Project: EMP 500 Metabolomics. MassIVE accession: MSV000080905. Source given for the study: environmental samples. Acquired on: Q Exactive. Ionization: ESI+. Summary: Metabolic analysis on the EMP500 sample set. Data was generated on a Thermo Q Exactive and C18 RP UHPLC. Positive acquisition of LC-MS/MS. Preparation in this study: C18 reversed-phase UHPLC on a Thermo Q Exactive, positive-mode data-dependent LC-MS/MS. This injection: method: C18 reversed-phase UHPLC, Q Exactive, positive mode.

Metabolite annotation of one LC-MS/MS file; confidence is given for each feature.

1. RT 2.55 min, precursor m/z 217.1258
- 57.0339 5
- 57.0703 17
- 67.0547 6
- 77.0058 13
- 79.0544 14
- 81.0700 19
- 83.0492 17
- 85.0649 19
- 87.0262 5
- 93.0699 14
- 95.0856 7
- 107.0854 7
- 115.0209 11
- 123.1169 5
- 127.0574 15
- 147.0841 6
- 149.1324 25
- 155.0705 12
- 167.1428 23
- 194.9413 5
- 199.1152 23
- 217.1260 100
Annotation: Ion formula probably C11H21O2S+. Confidence 0.59.
Annotated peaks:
m/z 57.0339 C3H5O+
m/z 57.0703 C4H9+
m/z 67.0547 C5H7+
m/z 77.0058 C2H5OS+
m/z 79.0544 C6H7+
m/z 81.0700 C6H9+
m/z 83.0492 C5H7O+
m/z 85.0649 C5H9O+
m/z 87.0262 C4H7S+
m/z 93.0699 C7H9+
m/z 95.0856 C7H11+
m/z 107.0854 C8H11+
m/z 115.0209 C5H7OS+
m/z 123.1169 C9H15+ (C2H6O2S lost)
m/z 127.0574 C7H11S+ (C4H10O2 lost)
m/z 147.0841 C7H15OS+ (C4H6O lost)
m/z 149.1324 C11H17+ (H4O2S lost)
m/z 167.1428 C11H19O+ (H2OS lost)
m/z 199.1152 C11H19OS+ (H2O lost)
m/z 217.1260 C11H21O2S+ precursor

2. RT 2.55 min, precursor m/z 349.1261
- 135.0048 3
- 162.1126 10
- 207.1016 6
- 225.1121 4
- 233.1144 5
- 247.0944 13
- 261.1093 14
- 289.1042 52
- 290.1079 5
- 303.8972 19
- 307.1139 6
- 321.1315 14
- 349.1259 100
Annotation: Ion C16H22NaO7+, likely [M+Na]+ of C16H22O7; structure open. Confidence 0.95.
Annotated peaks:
m/z 135.0048 C5H4NaO3+
m/z 207.1016 C12H15O3+
m/z 225.1121 C12H17O4+
m/z 233.1144 C12H18NaO3+
m/z 247.0944 C12H16NaO4+
m/z 261.1093 C13H18NaO4+ (C3H4O3 lost)
m/z 289.1042 C14H18NaO5+ (C2H4O2 lost)
m/z 307.1139 C14H20NaO6+ (C2H2O lost)
m/z 321.1315 C15H22NaO6+ (CO lost)
m/z 349.1259 C16H22NaO7+ precursor

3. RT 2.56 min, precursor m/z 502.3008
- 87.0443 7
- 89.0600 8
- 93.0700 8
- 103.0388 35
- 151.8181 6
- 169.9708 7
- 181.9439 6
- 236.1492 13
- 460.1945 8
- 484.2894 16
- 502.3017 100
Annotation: Level 4: C25H43NO9 | [M+H]+.
Annotated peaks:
m/z 87.0443 C4H7O2+
m/z 89.0600 C4H9O2+
m/z 93.0700 C7H9+
m/z 103.0388 C4H7O3+
m/z 236.1492 C10H22NO5+
m/z 484.2894 C25H42NO8+ (H2O lost)
m/z 502.3017 C25H44NO9+ precursor
